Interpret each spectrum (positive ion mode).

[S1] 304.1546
strong (>30%): 223.1120 [C16H15O+ (CH7NO3 lost)] 225.1276 [C16H17O+ (CH5NO3 lost)] 269.1175 [C17H17O3+ (H2O + NH3 lost)] 287.1281 [C17H19O4+ (NH3 lost)]
medium (5-30%): 147.0442 [C9H7O2+ (C8H15NO2 lost)] 149.0598 [C9H9O2+ (C8H13NO2 lost)] 197.1326 [C15H17+ (C2H5NO4 lost)] 208.0883 241.1225 [C16H17O2+ (CH5NO2 lost)]
weak (<5%): 155.0857 195.1170 197.0962 207.1170 304.1548 [precursor]
-> C17H22NO4+; most likely C17H18O4 as [M+NH4]+. No structure assigned. Confidence 0.96. Elutes at 7.4 min.

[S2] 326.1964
strong (>30%): 107.0856 [C8H11+] 227.1434 [C16H19O+ (CH9NO4 lost)] 245.1539 [C16H21O2+ (CH7NO3 lost)] 273.1489 [C17H21O3+ (2 H2O + NH3 lost)] 291.1592 [C17H23O4+ (H2O + NH3 lost)]
medium (5-30%): 109.1013 [C8H13+] 119.0857 [C9H11+] 185.1326 [C14H17+ (C3H11NO5 lost)] 199.1482 [C15H19+ (C2H9NO5 lost)] 217.1589 [C15H21O+ (C2H7NO4 lost)] 229.1590 [C16H21O+ (CH7NO4 lost)] 255.1383 [C17H19O2+ (H9NO3 lost)] 263.1644 [C16H23O3+ (CH5NO2 lost)] 309.1695 [C17H25O5+ (NH3 lost)]
-> C17H28NO5+; most likely C17H24O5 as [M+NH4]+. No structure assigned. Confidence 0.97. Elutes at 7.4 min.

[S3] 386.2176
strong (>30%): 227.1434 [C16H19O+ (C3H13NO6 lost)] 245.1541 [C16H21O2+ (C3H11NO5 lost)] 255.1385 [C17H19O2+ (C2H13NO5 lost)] 273.1490 [C17H21O3+ (C2H11NO4 lost)] 291.1595 [C17H23O4+ (C2H9NO3 lost)] 309.1700 [C17H25O5+ (C2H7NO2 lost)]
medium (5-30%): 107.0857 [C8H11+] 119.0857 [C9H11+] 185.1327 [C14H17+] 199.1484 [C15H19+ (C4H13NO7 lost)] 209.1332 [C16H17+ (C3H15NO7 lost)] 229.1591 [C16H21O+ (C3H11NO6 lost)] 263.1646 [C16H23O3+ (C3H9NO4 lost)] 351.1808 [C19H27O6+ (H2O + NH3 lost)]
-> C19H32NO7+; most likely C19H28O7 as [M+NH4]+. No structure assigned. Confidence 1.00. Elutes at 7.4 min.

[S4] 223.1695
strong (>30%): 187.1483 [C14H19+ (2 H2O lost)] 205.1589 [C14H21O+ (H2O lost)]
medium (5-30%): 107.0857 [C8H11+ (C6H12O2 lost)] 113.0962 [C7H13O+ (C7H10O lost)] 121.1013 [C9H13+ (C5H10O2 lost)] 133.1013 [C10H13+ (C4H10O2 lost)] 135.1169 [C10H15+ (C4H8O2 lost)] 145.1013 [C11H13+ (C3H10O2 lost)] 149.1327 [C11H17+ (C3H6O2 lost)] 151.1119 [C10H15O+ (C4H8O lost)] 159.1171 [C12H15+ (C2H8O2 lost)] 163.1119 [C11H15O+ (C3H8O lost)] 177.1639 [C13H21+ (CH2O2 lost)] 223.1693 [precursor]
-> C14H23O2+; most likely C14H22O2 as [M+H]+. No structure assigned. Confidence 0.82. Elutes at 7.4 min.

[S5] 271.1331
strong (>30%): 93.0700 [C7H9+ (C10H10O3 lost)] 105.0700 [C8H9+ (C9H10O3 lost)] 107.0857 [C8H11+ (C9H8O3 lost)] 119.0493 [C8H7O+ (C9H12O2 lost)] 197.1327 [C15H17+ (C2H2O3 lost)] 207.1176 [C16H15+ (CH2O2 + H2O lost)] 215.1073 [C14H15O2+ (C3H4O lost)] 225.1279 [C16H17O+ (CH2O2 lost)] 271.1342 [precursor]
medium (5-30%): 81.0701 [C6H9+ (C11H10O3 lost)] 143.0858 [C11H11+ (C6H8O3 lost)] 155.0858 [C12H11+ (C5H8O3 lost)] 215.1429 [C15H19O+ (C2O2 lost)] 243.1380 [C16H19O2+ (CO lost)]
-> Composition C17H19O3+; not identified further. Confidence 1.00. Elutes at 7.4 min.

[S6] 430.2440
strong (>30%): 289.1441 321.1700 [C18H25O5+ (C3H11NO3 lost)]
medium (5-30%): 109.1012 [C8H13+] 197.1327 [C15H17+] 199.1119 [C14H15O+] 215.1435 [C15H19O+] 217.1225 [C14H17O2+] 225.1281 [C16H17O+] 243.1383 253.1231 271.1331 277.1438 303.1594 [C18H23O4+ (C3H13NO4 lost)] 377.1964 [C21H29O6+ (2 H2O + NH3 lost)]
-> C21H36NO8+; most likely C21H32O8 as [M+NH4]+. No structure assigned. Confidence 0.97. Elutes at 7.5 min.

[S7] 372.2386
strong (>30%): 209.1325 [C16H17+ (C3H17NO6 lost)] 227.1431 [C16H19O+ (C3H15NO5 lost)] 255.1380 [C17H19O2+ (C2H15NO4 lost)] 287.1642 [C18H23O3+ (CH11NO3 lost)] 305.1747 [C18H25O4+ (CH9NO2 lost)]
medium (5-30%): 131.0855 [C10H11+] 143.0855 [C11H11+] 147.0804 [C10H11O+] 159.0805 [C11H11O+] 195.1168 [C15H15+ (C4H19NO6 lost)] 213.1273 237.1274 245.1536 [C16H21O2+ (C3H13NO4 lost)] 273.1485 [C17H21O3+ (C2H13NO3 lost)]
-> C19H34NO6+; most likely C19H30O6 as [M+NH4]+. No structure assigned. Confidence 0.97. Elutes at 7.5 min.

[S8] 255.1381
strong (>30%): 143.0857 [C11H11+ (C6H8O2 lost)] 209.1329 [C16H17+ (CH2O2 lost)] 227.1430 [C16H19O+ (CO lost)] 255.1380 [precursor]
medium (5-30%): 157.1013 [C12H13+ (C5H6O2 lost)] 167.0856 [C13H11+ (C4H8O2 lost)] 181.1011 [C14H13+ (C3H6O2 lost)] 195.1170 [C15H15+ (C2H4O2 lost)] 213.1281 [C15H17O+ (C2H2O lost)] 219.1170 [C17H15+ (2 H2O lost)] 227.0828 227.1181 237.1274 [C17H17O+ (H2O lost)] 240.0897
-> Composition C17H19O2+; not identified further. Confidence 1.00. Possibly an in-source product of S7. Elutes at 7.6 min.

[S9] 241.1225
strong (>30%): 147.0443 [C9H7O2+ (C7H10 lost)] 149.0600 [C9H9O2+ (C7H8 lost)] 173.0600 [C11H9O2+ (C5H8 lost)] 181.1226 208.0886 [C15H12O+•] 223.1127 [C16H15O+ (H2O lost)] 241.1226 [precursor]
medium (5-30%): 93.0700 [C7H9+ (C9H8O2 lost)] 107.0857 [C8H11+ (C8H6O2 lost)] 121.1013 [C9H13+ (C7H4O2 lost)] 155.0858 [C12H11+ (C4H6O2 lost)] 163.1121 195.1173 [C15H15+ (CH2O2 lost)] 197.1327 [C15H17+ (CO2 lost)]
-> Composition C16H17O2+; not identified further. Confidence 1.00. Elutes at 7.6 min.

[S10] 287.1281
strong (>30%): 147.0442 [C9H7O2+ (C8H12O2 lost)] 223.1121 [C16H15O+ (CH2O2 + H2O lost)] 241.1226 [C16H17O2+ (CH2O2 lost)]
medium (5-30%): 149.0599 [C9H9O2+ (C8H10O2 lost)] 195.1170 [C15H15+ (C2H4O4 lost)] 197.1326 [C15H17+ (C2H2O4 lost)] 208.0884 [C15H12O+•] 209.1328 [C16H17+ (CH2O4 lost)] 213.1276 [C15H17O+ (C2H2O3 lost)] 225.1277 [C16H17O+ (CH2O3 lost)] 227.1433 255.1384 269.1179 [C17H17O3+ (H2O lost)] 287.1284 [precursor]
-> Composition C17H19O4+; not identified further. Confidence 1.00. Elutes at 7.6 min.

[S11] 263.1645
strong (>30%): 263.1647 [precursor]
medium (5-30%): 119.0856 [C9H11+ (C7H12O3 lost)] 133.1013 [C10H13+ (C6H10O3 lost)] 147.0806 [C10H11O+ (C6H12O2 lost)] 159.1170 [C12H15+ (C4H8O3 lost)] 161.0963 [C11H13O+ (C5H10O2 lost)] 185.1326 [C14H17+ (C2H6O3 lost)] 189.0913 [C12H13O2+ (C4H10O lost)] 203.1433 [C14H19O+ (C2H4O2 lost)] 207.1016 245.1541 [C16H21O2+ (H2O lost)]
weak (<5%): 135.0806 [C9H11O+ (C7H12O2 lost)] 157.1014 [C12H13+ (C4H10O3 lost)] 189.1103
-> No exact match. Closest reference: parthenolide, C=C1C(=O)OC2C1CCC(C)=CCCC1(C)OC21 ([M+H]+ 249.1485), shifted by +14.0157 (+CH2). That gives C16H22O3 ([M+H]+). The formula is firmer than the structure. Elutes at 7.6 min.

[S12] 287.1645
strong (>30%): 147.0442 [C9H7O2+ (C9H16O lost)] 195.1171 [C15H15+ (C3H8O3 lost)] 209.1328 [C16H17+ (C2H6O3 lost)] 223.1122 [C16H15O+ (C2H8O2 lost)] 227.1434 [C16H19O+ (C2H4O2 lost)] 241.1226 [C16H17O2+ (C2H6O lost)] 255.1385 [C17H19O2+ (CH4O lost)] 287.1648 [precursor]
medium (5-30%): 143.0857 [C11H11+ (C7H12O3 lost)] 149.0599 [C9H9O2+ (C9H14O lost)] 185.1327 [C14H17+ (C4H6O3 lost)] 213.1276 [C15H17O+ (C3H6O2 lost)] 225.1277 [C16H17O+ (C2H6O2 lost)] 269.1180
-> Composition C18H23O3+; not identified further. Confidence 0.99. Elutes at 7.7 min.

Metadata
Source given for the study: environmental samples
Acquired on: Q Exactive
Study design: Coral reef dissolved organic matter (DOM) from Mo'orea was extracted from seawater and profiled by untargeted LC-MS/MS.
Method: Q Exactive LC-MS/MS, PPL extract
Setting: coral reef, Mo'orea
Material: seawater DOM (PPL extract)
Study: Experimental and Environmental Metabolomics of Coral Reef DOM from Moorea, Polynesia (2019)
